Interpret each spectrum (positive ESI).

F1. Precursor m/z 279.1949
- 79.054 / 8 = C6H7+
- 81.070 / 9 = C6H9+ (C11H18O3 lost)
- 83.049 / 7 = C5H7O+ (C12H20O2 lost)
- 85.065 / 6 = C5H9O+ (C12H18O2 lost)
- 91.054 / 7 = C7H7+ (C10H20O3 lost)
- 93.070 / 22 = C7H9+ (C10H18O3 lost)
- 95.049 / 6 = C6H7O+ (C11H20O2 lost)
- 95.085 / 31 = C7H11+ (C10H16O3 lost)
- 97.065 / 22 = C6H9O+ (C11H18O2 lost)
- 105.070 / 14 = C8H9+ (C9H18O3 lost)
- 107.085 / 19 = C8H11+ (C9H16O3 lost)
- 109.065 / 8 = C7H9O+ (C10H18O2 lost)
- 109.101 / 11 = C8H13+ (C9H14O3 lost)
- 119.085 / 19 = C9H11+ (C8H16O3 lost)
- 121.065 / 16 = C8H9O+ (C9H18O2 lost)
- 121.101 / 19
- 123.080 / 12 = C8H11O+ (C9H16O2 lost)
- 131.085 / 15 = C10H11+ (C7H16O3 lost)
- 133.101 / 6
- 137.096 / 54 = C9H13O+ (C8H14O2 lost)
- 139.111 / 59 = C9H15O+ (C8H12O2 lost)
- 145.101 / 6
- 149.096 / 48 = C10H13O+ (C7H14O2 lost)
- 159.116 / 8 = C12H15+ (C5H12O3 lost)
- 167.106 / 100 = C10H15O2+ (C7H12O lost)
- 175.111 / 8 = C12H15O+ (C5H12O2 lost)
- 261.148 / 9
- 261.184 / 6 = C17H25O2+ (H2O lost)
Assignment: Composition C17H27O3+; not identified further. Elutes at 6.9 min.

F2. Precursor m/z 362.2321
- 91.054 / 13 = C7H7+
- 93.070 / 32 = C7H9+
- 95.049 / 12 = C6H7O+
- 95.085 / 20 = C7H11+
- 105.070 / 16 = C8H9+
- 107.085 / 29 = C8H11+
- 111.080 / 17 = C7H11O+
- 119.085 / 21 = C9H11+
- 121.101 / 15
- 123.080 / 17 = C8H11O+
- 133.101 / 12
- 136.112 / 29 = C9H14N+
- 145.101 / 12
- 147.080 / 13 = C10H11O+
- 149.096 / 14 = C10H13O+
- 154.122 / 12 = C9H16NO+
- 161.096 / 17 = C11H13O+
- 162.128 / 14 = C11H16N+
- 174.128 / 13 = C12H16N+ (C9H16O4 lost)
- 178.122 / 34 = C11H16NO+ (C10H16O3 lost)
- 189.091 / 12 = C12H13O2+ (C9H19NO2 lost)
- 206.153 / 21 = C13H20NO+ (C8H12O3 lost)
- 281.152 / 11 = C19H21O2+ (C2H11NO2 lost)
- 327.158 / 31
- 344.187 / 13
- 344.222 / 51 = C21H30NO3+ (H2O lost)
- 345.169 / 48
- 362.232 / 100 = C21H32NO4+ (precursor)
Assignment: Composition C21H32NO4+; not identified further. Elutes at 6.9 min.

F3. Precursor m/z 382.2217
- 93.070 / 15 = C7H9+
- 95.085 / 13 = C7H11+
- 107.085 / 17 = C8H11+
- 109.101 / 13 = C8H13+
- 119.085 / 17 = C9H11+
- 123.080 / 14 = C8H11O+
- 133.101 / 15
- 145.101 / 12
- 159.117 / 18 = C12H15+
- 171.117 / 13 = C13H15+
- 259.167 / 16
- 273.151 / 16
- 273.181 / 14
- 283.169 / 31 = C19H23O2+ (CH9NO4 lost)
- 287.163 / 16 = C18H23O3+ (C2H9NO3 lost)
- 301.142 / 27 = C18H21O4+ (C2H11NO2 lost)
- 301.179 / 47 = C19H25O3+ (CH7NO3 lost)
- 305.174 / 16 = C18H25O4+ (C2H7NO2 lost)
- 311.163 / 26 = C20H23O3+ (H9NO3 lost)
- 319.153 / 31 = C18H23O5+ (C2H9NO lost)
- 319.190 / 34 = C19H27O4+ (CH5NO2 lost)
- 329.137 / 21
- 329.174 / 60 = C20H25O4+ (2 H2O + NH3 lost)
- 341.135 / 13
- 347.148 / 47
- 347.185 / 100 = C20H27O5+ (H2O + NH3 lost)
- 365.158 / 50
- 365.196 / 58 = C20H29O6+ (NH3 lost)
Assignment: Likely formula C20H28O6 ([M+NH4]+, ion C20H32NO6+). Elutes at 7.0 min.

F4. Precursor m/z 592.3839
- 122.096 / 8 = C8H12N+
- 140.107 / 84 = C8H14NO+
- 532.362 / 5 = C31H50NO6+ (C2H4O2 lost)
- 574.373 / 12 = C33H52NO7+ (H2O lost)
- 592.383 / 100 = C33H54NO8+ (precursor)
Assignment: Composition C33H54NO8+; not identified further. Elutes at 7.0 min.

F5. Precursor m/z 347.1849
- 93.070 / 9 = C7H9+
- 95.049 / 7 = C6H7O+
- 95.085 / 9 = C7H11+
- 105.069 / 8 = C8H9+
- 107.085 / 10 = C8H11+
- 109.065 / 8 = C7H9O+
- 109.101 / 7 = C8H13+
- 119.085 / 9 = C9H11+
- 121.101 / 8
- 131.085 / 10 = C10H11+
- 135.080 / 9 = C9H11O+
- 145.101 / 8
- 151.075 / 7 = C9H11O2+ (C11H16O3 lost)
- 157.101 / 9 = C12H13+ (C8H14O5 lost)
- 171.117 / 8 = C13H15+ (C7H12O5 lost)
- 183.116 / 7 = C14H15+ (C6H12O5 lost)
- 199.112 / 8 = C14H15O+ (C6H12O4 lost)
- 201.127 / 7 = C14H17O+ (C6H10O4 lost)
- 269.153 / 7 = C18H21O2+ (C2H6O3 lost)
- 283.132 / 7 = C18H19O3+ (C2H8O2 lost)
- 283.168 / 15 = C19H23O2+ (CH2O2 + H2O lost)
- 287.164 / 9 = C18H23O3+ (C2H4O2 lost)
- 301.143 / 8 = C18H21O4+ (C2H6O lost)
- 301.179 / 14 = C19H25O3+ (CH2O2 lost)
- 311.163 / 11 = C20H23O3+ (2 H2O lost)
- 329.137 / 9
- 329.174 / 29 = C20H25O4+ (H2O lost)
- 347.183 / 100 = C20H27O5+ (precursor)
Assignment: Composition C20H27O5+; not identified further. Elutes at 7.0 min.

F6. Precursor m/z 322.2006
- 81.070 / 1 = C6H9+
- 95.086 / 1 = C7H11+
- 107.085 / 2 = C8H11+
- 109.065 / 1 = C7H9O+
- 119.085 / 1 = C9H11+
- 121.065 / 13 = C8H9O+
- 124.075 / 7 = C7H10NO+ (C11H18O3 lost)
- 133.101 / 1
- 138.091 / 4 = C8H12NO+ (C10H16O3 lost)
- 147.117 / 1 = C11H15+ (C7H13NO4 lost)
- 164.106 / 1 = C10H14NO+ (C8H14O3 lost)
- 168.102 / 2 = C9H14NO2+ (C9H14O2 lost)
- 192.138 / 2 = C12H18NO+ (C6H10O3 lost)
- 220.133 / 5 = C13H18NO2+ (C5H10O2 lost)
- 222.148 / 2 = C13H20NO2+ (C5H8O2 lost)
- 238.143 / 3 = C13H20NO3+ (C5H8O lost)
- 259.133 / 1 = C16H19O3+ (C2H9NO lost)
- 266.174 / 1 = C15H24NO3+ (C3H4O lost)
- 269.153 / 1 = C18H21O2+ (2 H2O + NH3 lost)
- 278.174 / 2 = C16H24NO3+ (C2H4O lost)
- 286.180 / 4 = C18H24NO2+ (2 H2O lost)
- 287.127 / 2
- 287.163 / 4 = C18H23O3+ (H2O + NH3 lost)
- 304.160 / 1
- 304.190 / 25 = C18H26NO3+ (H2O lost)
- 305.138 / 3
- 305.174 / 3 = C18H25O4+ (NH3 lost)
- 322.201 / 100 = C18H28NO4+ (precursor)
Assignment: Composition C18H28NO4+; not identified further. Elutes at 7.0 min.

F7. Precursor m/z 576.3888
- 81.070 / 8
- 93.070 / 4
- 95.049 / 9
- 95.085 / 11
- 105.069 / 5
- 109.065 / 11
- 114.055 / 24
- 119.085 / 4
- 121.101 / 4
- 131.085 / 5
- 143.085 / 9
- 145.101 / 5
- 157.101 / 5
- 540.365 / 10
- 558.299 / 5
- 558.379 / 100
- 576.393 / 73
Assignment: No confident match or formula. Elutes at 7.0 min.

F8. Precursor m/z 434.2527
- 98.096 / 100 = C6H12N+
- 193.085 / 5 = C11H13O3+
- 287.128 / 4 = C17H19O4+ (C7H17NO2 lost)
- 416.244 / 14
- 434.254 / 52 = C24H36NO6+ (precursor)
Assignment: Likely formula C24H35NO6 ([M+H]+, ion C24H36NO6+). Elutes at 7.0 min.
Possible structures for C24H35NO6 [M+H]+ (probability): CC1=CC2OC(=O)C(CN3CCCCC3)C2C(OC(=O)C(C)C)CC(C)(O)C=CC1=O (0.11) | not listed (0.89)

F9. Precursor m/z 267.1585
- 93.070 / 20 = C7H9+ (C8H14O4 lost)
- 95.049 / 17 = C6H7O+ (C9H16O3 lost)
- 95.085 / 20 = C7H11+ (C8H12O4 lost)
- 97.065 / 17 = C6H9O+ (C9H14O3 lost)
- 99.044 / 17 = C5H7O2+ (C10H16O2 lost)
- 105.069 / 18 = C8H9+ (C7H14O4 lost)
- 107.085 / 25 = C8H11+ (C7H12O4 lost)
- 109.065 / 16 = C7H9O+ (C8H14O3 lost)
- 109.101 / 21 = C8H13+ (C7H10O4 lost)
- 113.059 / 16 = C6H9O2+ (C9H14O2 lost)
- 119.085 / 28 = C9H11+ (C6H12O4 lost)
- 121.101 / 23
- 123.080 / 21 = C8H11O+ (C7H12O3 lost)
- 133.101 / 16
- 149.096 / 21 = C10H13O+ (C5H10O3 lost)
- 151.075 / 32 = C9H11O2+ (C6H12O2 lost)
- 161.132 / 18 = C12H17+ (C3H6O4 lost)
- 165.091 / 23 = C10H13O2+ (C5H10O2 lost)
- 189.127 / 34 = C13H17O+ (C2H6O3 lost)
- 191.143 / 22 = C13H19O+ (C2H4O3 lost)
- 193.085 / 53 = C11H13O3+ (C4H10O lost)
- 203.143 / 24 = C14H19O+ (CH2O2 + H2O lost)
- 207.138 / 23 = C13H19O2+ (C2H4O2 lost)
- 213.127 / 17 = C15H17O+ (3 H2O lost)
- 221.153 / 27 = C14H21O2+ (CH2O2 lost)
- 231.137 / 46 = C15H19O2+ (2 H2O lost)
- 249.148 / 100 = C15H21O3+ (H2O lost)
- 267.157 / 95 = C15H23O4+ (precursor)
Assignment: Composition C15H23O4+; not identified further. Elutes at 7.0 min.

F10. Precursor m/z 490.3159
- 93.070 / 4 = C7H9+
- 110.096 / 85 = C7H12N+
- 416.315 / 11 = C26H42NO3+ (C2H2O3 lost)
- 472.305 / 40 = C28H42NO5+ (H2O lost)
- 490.315 / 100 = C28H44NO6+ (precursor)
Assignment: Composition C28H44NO6+; not identified further. Elutes at 7.0 min.

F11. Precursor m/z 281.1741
- 81.070 / 50 = C6H9+
- 93.070 / 42 = C7H9+ (C9H16O4 lost)
- 95.085 / 35 = C7H11+ (C9H14O4 lost)
- 105.070 / 32 = C8H9+ (C8H16O4 lost)
- 107.085 / 68 = C8H11+ (C8H14O4 lost)
- 109.065 / 45 = C7H9O+ (C9H16O3 lost)
- 111.080 / 31 = C7H11O+ (C9H14O3 lost)
- 119.085 / 50 = C9H11+ (C7H14O4 lost)
- 121.101 / 44
- 123.080 / 37 = C8H11O+ (C8H14O3 lost)
- 133.101 / 51
- 135.080 / 36 = C9H11O+ (C7H14O3 lost)
- 145.101 / 31
- 149.096 / 36 = C10H13O+ (C6H12O3 lost)
- 151.075 / 59 = C9H11O2+ (C7H14O2 lost)
- 159.116 / 34 = C12H15+ (C4H10O4 lost)
- 161.096 / 41 = C11H13O+ (C5H12O3 lost)
- 163.111 / 37 = C11H15O+ (C5H10O3 lost)
- 189.127 / 42 = C13H17O+ (C3H8O3 lost)
- 193.086 / 47 = C11H13O3+ (C5H12O lost)
- 203.143 / 36 = C14H19O+ (C2H6O3 lost)
- 217.122 / 55 = C14H17O2+ (C2H8O2 lost)
- 235.132 / 43 = C14H19O3+ (C2H6O lost)
- 245.116 / 40
- 245.154 / 47 = C16H21O2+ (2 H2O lost)
- 263.127 / 45
- 263.164 / 100 = C16H23O3+ (H2O lost)
- 281.173 / 68 = C16H25O4+ (precursor)
Assignment: Composition C16H25O4+; not identified further. Elutes at 7.0 min.

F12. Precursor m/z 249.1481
- 93.070 / 14 = C7H9+ (C8H12O3 lost)
- 95.049 / 15 = C6H7O+ (C9H14O2 lost)
- 105.070 / 15 = C8H9+ (C7H12O3 lost)
- 107.085 / 19 = C8H11+ (C7H10O3 lost)
- 109.064 / 14 = C7H9O+ (C8H12O2 lost)
- 119.085 / 26 = C9H11+ (C6H10O3 lost)
- 131.085 / 13 = C10H11+ (C5H10O3 lost)
- 133.101 / 15
- 145.101 / 22
- 147.080 / 17 = C10H11O+ (C5H10O2 lost)
- 147.117 / 17 = C11H15+ (C4H6O3 lost)
- 149.096 / 15 = C10H13O+ (C5H8O2 lost)
- 157.101 / 23 = C12H13+ (C3H8O3 lost)
- 159.117 / 15 = C12H15+ (C3H6O3 lost)
- 161.096 / 24 = C11H13O+ (C4H8O2 lost)
- 161.132 / 14 = C12H17+ (C3H4O3 lost)
- 171.116 / 13 = C13H15+ (C2H6O3 lost)
- 175.111 / 41 = C12H15O+ (C3H6O2 lost)
- 175.148 / 13 = C13H19+ (C2H2O3 lost)
- 185.132 / 29 = C14H17+ (CH2O2 + H2O lost)
- 189.090 / 14 = C12H13O2+ (C3H8O lost)
- 189.127 / 26 = C13H17O+ (C2H4O2 lost)
- 193.085 / 13 = C11H13O3+ (C4H8 lost)
- 203.143 / 55 = C14H19O+ (CH2O2 lost)
- 213.127 / 18 = C15H17O+ (2 H2O lost)
- 231.101 / 17
- 231.137 / 65 = C15H19O2+ (H2O lost)
- 249.147 / 100 = C15H21O3+ (precursor)
Assignment: Composition C15H21O3+; not identified further. Class: Prenol lipids. Elutes at 7.0 min.

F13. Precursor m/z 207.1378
- 91.054 / 10 = C7H7+ (C6H12O2 lost)
- 93.070 / 17 = C7H9+ (C6H10O2 lost)
- 95.049 / 14 = C6H7O+ (C7H12O lost)
- 95.085 / 11 = C7H11+ (C6H8O2 lost)
- 105.070 / 18 = C8H9+ (C5H10O2 lost)
- 107.085 / 34 = C8H11+ (C5H8O2 lost)
- 109.065 / 17 = C7H9O+ (C6H10O lost)
- 109.101 / 48 = C8H13+ (C5H6O2 lost)
- 119.085 / 28 = C9H11+ (C4H8O2 lost)
- 121.101 / 23
- 123.080 / 24 = C8H11O+ (C5H8O lost)
- 123.116 / 12 = C9H15+ (C4H4O2 lost)
- 133.101 / 18
- 137.096 / 11 = C9H13O+ (C4H6O lost)
- 139.075 / 10 = C8H11O2+ (C5H8 lost)
- 145.101 / 10
- 147.080 / 13 = C10H11O+ (C3H8O lost)
- 147.117 / 54 = C11H15+ (C2H4O2 lost)
- 149.096 / 43 = C10H13O+ (C3H6O lost)
- 151.075 / 55 = C9H11O2+ (C4H8 lost)
- 161.096 / 14 = C11H13O+ (C2H6O lost)
- 161.132 / 33 = C12H17+ (CH2O2 lost)
- 165.127 / 54 = C11H17O+ (C2H2O lost)
- 171.116 / 12 = C13H15+ (2 H2O lost)
- 179.142 / 22 = C12H19O+ (CO lost)
- 189.091 / 9
- 189.127 / 55 = C13H17O+ (H2O lost)
- 207.137 / 100 = C13H19O2+ (precursor)
Assignment: Composition C13H19O2+; not identified further. Elutes at 7.1 min.

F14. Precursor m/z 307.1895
- 109.065 / 7 = C7H9O+ (C11H18O3 lost)
- 119.085 / 4 = C9H11+ (C9H16O4 lost)
- 123.080 / 13 = C8H11O+ (C10H16O3 lost)
- 127.075 / 5 = C7H11O2+ (C11H16O2 lost)
- 141.054 / 4 = C7H9O3+ (C11H18O lost)
- 145.101 / 4
- 151.075 / 100 = C9H11O2+ (C9H16O2 lost)
- 189.127 / 30 = C13H17O+ (C5H10O3 lost)
- 207.138 / 44 = C13H19O2+ (C5H8O2 lost)
- 213.127 / 5 = C15H17O+ (C3H10O3 lost)
- 231.137 / 11 = C15H19O2+ (C3H8O2 lost)
- 249.148 / 10 = C15H21O3+ (C3H6O lost)
- 271.168 / 6 = C18H23O2+ (2 H2O lost)
- 289.179 / 13 = C18H25O3+ (H2O lost)
- 307.189 / 38 = C18H27O4+ (precursor)
Assignment: Composition C18H27O4+; not identified further. Elutes at 7.1 min.

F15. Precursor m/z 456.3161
- 103.075 / 12 = C5H11O2+
- 117.091 / 11 = C6H13O2+
- 124.075 / 4
- 131.070 / 100 = C6H11O3+
- 142.086 / 13
Assignment: Likely formula C21H42O9 ([M+NH4]+, ion C21H46NO9+). Elutes at 7.1 min.
Possible structures for C21H42O9 [M+NH4]+ (probability): CC(O)COC(C)COC(C)COC(C)COC(C)COC(C)COC(C)C(=O)O (in silico) (0.19) | CC(O)COC(C)COC(C)COC(C)COC(C)COC(C)COCCC(=O)O (0.08) | not listed (0.73)

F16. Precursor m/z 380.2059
- 95.086 / 10 = C7H11+
- 107.085 / 9 = C8H11+
- 119.085 / 10 = C9H11+
- 123.080 / 12 = C8H11O+
- 133.101 / 11
- 145.101 / 10
- 147.080 / 9 = C10H11O+
- 159.117 / 11 = C12H15+
- 171.117 / 10 = C13H15+
- 187.111 / 10 = C13H15O+ (C7H15NO5 lost)
- 213.127 / 9 = C15H17O+ (C5H13NO5 lost)
- 243.137 / 9 = C16H19O2+ (C4H11NO4 lost)
- 253.160 / 11
- 257.153 / 13 = C17H21O2+ (C3H9NO4 lost)
- 271.168 / 20 = C18H23O2+ (C2H7NO4 lost)
- 281.153 / 21 = C19H21O2+ (CH9NO4 lost)
- 285.148 / 17 = C18H21O3+ (C2H9NO3 lost)
- 299.163 / 39 = C19H23O3+ (CH7NO3 lost)
- 303.158 / 12 = C18H23O4+ (C2H7NO2 lost)
- 309.148 / 12 = C20H21O3+ (H9NO3 lost)
- 317.174 / 33 = C19H25O4+ (CH5NO2 lost)
- 327.158 / 57 = C20H23O4+ (2 H2O + NH3 lost)
- 327.196 / 14
- 345.169 / 100 = C20H25O5+ (H2O + NH3 lost)
- 345.206 / 11
- 363.142 / 12
- 363.180 / 86 = C20H27O6+ (NH3 lost)
- 380.209 / 30 = C20H30NO6+ (precursor)
Assignment: Likely formula C20H26O6 ([M+NH4]+, ion C20H30NO6+). Elutes at 7.1 min.

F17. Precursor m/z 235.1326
- 93.070 / 3 = C7H9+ (C7H10O3 lost)
- 105.070 / 8 = C8H9+ (C6H10O3 lost)
- 107.085 / 6 = C8H11+ (C6H8O3 lost)
- 109.028 / 4 = C6H5O2+ (C8H14O lost)
- 119.085 / 8 = C9H11+ (C5H8O3 lost)
- 121.101 / 4
- 123.080 / 3 = C8H11O+ (C6H8O2 lost)
- 131.085 / 4 = C10H11+ (C4H8O3 lost)
- 133.101 / 8
- 135.080 / 3 = C9H11O+ (C5H8O2 lost)
- 145.101 / 4
- 147.080 / 4 = C10H11O+ (C4H8O2 lost)
- 147.117 / 8 = C11H15+ (C3H4O3 lost)
- 149.096 / 3 = C10H13O+ (C4H6O2 lost)
- 151.075 / 13 = C9H11O2+ (C5H8O lost)
- 157.101 / 5 = C12H13+ (C2H6O3 lost)
- 159.117 / 4 = C12H15+ (C2H4O3 lost)
- 161.096 / 3 = C11H13O+ (C3H6O2 lost)
- 171.117 / 5 = C13H15+ (CH2O2 + H2O lost)
- 175.112 / 11 = C12H15O+ (C2H4O2 lost)
- 175.148 / 4
- 177.091 / 64 = C11H13O2+ (C3H6O lost)
- 189.127 / 11 = C13H17O+ (CH2O2 lost)
- 193.122 / 10 = C12H17O2+ (C2H2O lost)
- 217.087 / 3
- 217.122 / 12 = C14H17O2+ (H2O lost)
- 217.157 / 5
- 235.132 / 100 = C14H19O3+ (precursor)
Assignment: Composition C14H19O3+; not identified further. Elutes at 7.1 min.

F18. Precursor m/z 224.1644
- 85.065 / 9 = C5H9O+ (C8H13NO lost)
- 93.070 / 5 = C7H9+ (C6H13NO2 lost)
- 107.086 / 6 = C8H11+ (C5H11NO2 lost)
- 109.101 / 27 = C8H13+ (C5H9NO2 lost)
- 110.060 / 5 = C6H8NO+ (C7H14O lost)
- 113.964 / 22
- 121.101 / 5
- 123.080 / 5 = C8H11O+ (C5H11NO lost)
- 123.116 / 4 = C9H15+ (C4H7NO2 lost)
- 131.974 / 8
- 138.091 / 20 = C8H12NO+ (C5H10O lost)
- 141.958 / 23
- 147.117 / 10 = C11H15+ (C2H7NO2 lost)
- 151.075 / 26 = C9H11O2+ (C4H11N lost)
- 155.974 / 4
- 159.969 / 26
- 161.132 / 8 = C12H17+ (CH5NO2 lost)
- 165.127 / 17 = C11H17O+ (C2H5NO lost)
- 179.142 / 10 = C12H19O+ (CH3NO lost)
- 182.984 / 5
- 189.127 / 16 = C13H17O+ (H2O + NH3 lost)
- 206.154 / 4 = C13H20NO+ (H2O lost)
- 207.138 / 100 = C13H19O2+ (NH3 lost)
- 224.164 / 67 = C13H22NO2+ (precursor)
Assignment: Composition C13H22NO2+; not identified further. Elutes at 7.2 min.

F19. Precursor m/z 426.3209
- 81.070 / 15 = C6H9+
- 88.039 / 29 = C3H6NO2+
- 93.070 / 12 = C7H9+
- 95.049 / 11 = C6H7O+
- 95.085 / 21 = C7H11+
- 107.085 / 25 = C8H11+
- 109.101 / 28 = C8H13+
- 119.086 / 11 = C9H11+
- 121.101 / 13
- 133.101 / 11
- 137.096 / 38 = C9H13O+
- 145.101 / 10
- 163.111 / 17 = C11H15O+
- 170.117 / 31 = C9H16NO2+
- 254.211 / 20 = C15H28NO2+ (C9H16O3 lost)
- 327.195 / 12
- 345.169 / 15
- 346.310 / 12 = C23H40NO+ (CH4O4 lost)
- 372.290 / 13 = C24H38NO2+ (3 H2O lost)
- 373.161 / 11
- 373.203 / 15
- 385.160 / 15
- 390.301 / 19 = C24H40NO3+ (2 H2O lost)
- 391.170 / 24
- 391.220 / 15
- 408.311 / 10 = C24H42NO4+ (H2O lost)
- 409.183 / 13
- 426.321 / 100 = C24H44NO5+ (precursor)
Assignment: Composition C24H44NO5+; not identified further. Elutes at 7.2 min.

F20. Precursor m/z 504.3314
- 93.070 / 8 = C7H9+
- 110.096 / 100 = C7H12N+
- 430.331 / 7 = C27H44NO3+ (C2H2O3 lost)
- 486.321 / 34 = C29H44NO5+ (H2O lost)
- 504.331 / 100 = C29H46NO6+ (precursor)
Assignment: Composition C29H46NO6+; not identified further. Elutes at 7.2 min.

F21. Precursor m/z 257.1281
- 107.086 / 3 = C8H11+ (C7H6N2O2 lost)
- 109.065 / 2 = C7H9O+ (C8H8N2O lost)
- 133.101 / 2
- 169.088 / 3
- 184.112 / 9 = C13H14N+ (C2H3NO2 lost)
- 197.082 / 6
- 200.094 / 10 = C12H12N2O+•
- 201.102 / 3 = C12H13N2O+ (C3H4O lost)
- 201.139 / 7 = C13H17N2+ (C2O2 lost)
- 211.087 / 3 = C13H11N2O+ (C2H6O lost)
- 212.107 / 18 = C14H14NO+ (CH3NO lost)
- 212.201 / 7
- 213.065 / 5 = C12H9N2O2+ (C3H8 lost)
- 213.102 / 3 = C13H13N2O+ (C2H4O lost)
- 214.107 / 6
- 221.153 / 2
- 227.081 / 5 = C13H11N2O2+ (C2H6 lost)
- 228.089 / 39 = C13H12N2O2+•
- 229.098 / 32
- 229.133 / 60 = C14H17N2O+ (CO lost)
- 239.118 / 5
- 240.102 / 8 = C15H14NO2+ (NH3 lost)
- 241.097 / 8 = C14H13N2O2+ (CH4 lost)
- 242.105 / 51 = C14H14N2O2+•
- 257.128 / 100 = C15H17N2O2+ (precursor)
Assignment: Composition C15H17N2O2+; not identified further. Elutes at 7.2 min.

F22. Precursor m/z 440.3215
- 81.070 / 9 = C6H9+
- 95.086 / 8 = C7H11+
- 97.065 / 19 = C6H9O+
- 105.070 / 7 = C8H9+
- 107.085 / 7 = C8H11+
- 109.065 / 7 = C7H9O+
- 115.075 / 100 = C6H11O2+
- 117.091 / 51 = C6H13O2+
- 119.085 / 8 = C9H11+
- 121.101 / 10
- 123.080 / 7 = C8H11O+
- 131.086 / 6 = C10H11+
- 145.101 / 7
- 173.117 / 7 = C9H17O3+
- 175.133 / 14 = C9H19O3+
- 313.178 / 8
- 331.189 / 6
- 341.174 / 11
- 359.184 / 15
- 369.168 / 7
- 369.206 / 6
- 377.195 / 6
- 387.175 / 14
- 387.223 / 10
- 405.187 / 20
- 405.230 / 7
- 408.229 / 97
- 423.204 / 9
Assignment: Likely formula C21H42O8 ([M+NH4]+, ion C21H46NO8+). Elutes at 7.2 min.
